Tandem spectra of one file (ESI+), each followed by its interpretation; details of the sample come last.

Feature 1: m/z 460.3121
<10%: 195.123 [C8H19O5+] 187.133 [C10H19O3+] 231.159 [C12H23O4+] 151.097 [C6H15O4+] 379.139 425.137 161.118 [C8H17O3+] 407.132 249.170 [C12H25O5+] | 10-50%: 443.285 [C20H43O10+ (NH3 lost)] 99.081 [C6H11O+] 143.107 [C8H15O2+] 117.091 [C6H13O2+] 87.044 [C4H7O2+] 177.112 [C8H17O4+] 81.070 [C6H9+] | >50%: 89.060 [C4H9O2+] 133.086 [C6H13O3+]
-> Ion C20H46NO10+, likely [M+NH4]+ of C20H42O10; structure open. Likely class: Organooxygen compounds. Retention time: 4.8 min.

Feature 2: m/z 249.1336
<10%: 199.097 [C10H15O4+ (CH6O2 lost)] 101.060 [C5H9O2+] | 10-50%: 187.097 [C9H15O4+ (C2H6O2 lost)] 217.109 155.070 [C8H11O3+ (C3H10O3 lost)] 161.081 [C7H13O4+ (C4H8O2 lost)] 129.055 [C6H9O3+] 173.081 [C8H13O4+ (C3H8O2 lost)] 83.049 [C5H7O+] 97.065 [C6H9O+] | >50%: 111.044 [C6H7O2+] 115.076 [C6H11O2+] 143.070 [C7H11O3+]
-> Ion C11H21O6+, likely [M+H]+ of C11H20O6; structure open. Retention time: 4.7 min.
Candidates for C11H20O6 [M+H]+, with the chance of each: 6-O-[2-(2-hydroxyethoxy)ethyl] 1-O-methyl hexanedioate, COC(=O)CCCCC(=O)OCCOCCO (in silico), p=0.13; O=C(O)CCCCCC(=O)OCCOCCO (in silico), p=0.04; other, p=0.83

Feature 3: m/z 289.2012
10-50%: 133.101 [C10H13+] 151.112 [C10H15O+] 113.060 [C6H9O2+] 215.128 [C11H19O4+ (C4H10O lost)] 235.170 [C15H23O2+ (3 H2O lost)] 157.086 [C8H13O3+] 109.101 [C8H13+] 161.096 289.197 | >50%: 139.076 [C8H11O2+] 153.091 [C9H13O2+] 169.123 [C10H17O2+] 179.107 141.055 [C7H9O3+] 197.117 93.070 [C7H9+] 123.117 [C9H15+] 107.086 [C8H11+]
-> Ion formula C15H29O5+; adduct and structure open. Retention time: 4.7 min.

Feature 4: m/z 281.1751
<10%: 264.123 175.112 [C12H15O+] 245.118 161.096 [C11H13O+] 235.133 [C14H19O3+ (C2H6O lost)] 189.091 221.115 175.075 217.086 133.101 [C10H13+] 133.086 207.101 [C12H15O3+ (C4H10O lost)] 145.101 [C11H13+] | 10-50%: 89.060 263.128 203.107 [C13H15O2+ (C3H10O2 lost)] 217.122 [C14H17O2+ (C2H8O2 lost)] | >50%: 281.175 [C16H25O4+ precursor]
-> Ion formula C16H25O4+; adduct and structure open. Retention time: 4.8 min.

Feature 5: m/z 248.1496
<10%: 171.102 [C9H15O3+ (C2H7NO2 lost)] 163.076 [C10H11O2+ (CH11NO3 lost)] 107.086 [C8H11+] 111.081 [C7H11O+] | 10-50%: 97.065 [C6H9O+] 83.086 [C6H11+] 109.065 [C7H9O+] 153.091 [C9H13O2+ (C2H9NO3 lost)] 125.096 [C8H13O+] 181.086 [C10H13O3+ (CH9NO2 lost)] | >50%: 199.097 [C10H15O4+ (CH7NO lost)] 141.055
-> Ion C11H22NO5+, likely [M+NH4]+ of C11H18O5; structure open. Retention time: 4.7 min.

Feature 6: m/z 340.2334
<10%: 141.091 [C8H13O2+] 322.130 305.103 127.076 [C7H11O2+] | 10-50%: 129.091 [C7H13O2+] 117.055 [C5H9O3+] 323.207 [C15H31O7+ (NH3 lost)] 323.150 85.065 [C5H9O+] 305.139 103.039 [C4H7O3+] 177.113 [C8H17O4+] 131.071 [C6H11O3+] 323.113 173.118 [C9H17O3+] | >50%: 89.060 [C4H9O2+] 87.044 [C4H7O2+] 133.086 [C6H13O3+]
-> Ion C15H34NO7+, likely [M+NH4]+ of C15H30O7; structure open. Retention time: 4.7 min.
Candidates for C15H30O7 [M+NH4]+, with the chance of each: C=CCOCCOCCOCCOCCOCCOCCO, p=0.43; C=C(C)OCCOCCOCCOCCOCCOCCO, p=0.04; other, p=0.53

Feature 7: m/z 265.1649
<10%: 219.101 99.044 [C5H7O2+] 247.134 133.086 [C6H13O3+] 248.129 188.107 83.086 [C6H11+] 205.084 187.112 205.121 229.122 173.096 | 10-50%: 117.055 [C5H9O3+] 87.044 [C4H7O2+] 131.071 [C6H11O3+] 89.060 [C4H9O2+] | >50%: 101.060 [C5H9O2+] 141.091 [C8H13O2+]
-> Ion C12H25O6+, likely [M+H]+ of C12H24O6; structure open. Retention time: 4.7 min.
Candidates for C12H24O6 [M+H]+, with the chance of each: 18-Crown-6, C1COCCOCCOCCOCCOCCO1, p=0.10; other, p=0.90

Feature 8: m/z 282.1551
<10%: 141.091 [C8H13O2+] 87.044 [C4H7O2+] 89.060 [C4H9O2+] 233.139 | 10-50%: 131.070 [C6H11O3+] | >50%: 117.055 [C5H9O3+] 101.060 [C5H9O2+]
-> Ion C11H24NO7+, likely [M+NH4]+ of C11H20O7; structure open. Retention time: 4.7 min.

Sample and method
Source given for the study: Ocean Environmental Samples
Mass spectrometer: Q Exactive
Method: Q Exactive
Dataset: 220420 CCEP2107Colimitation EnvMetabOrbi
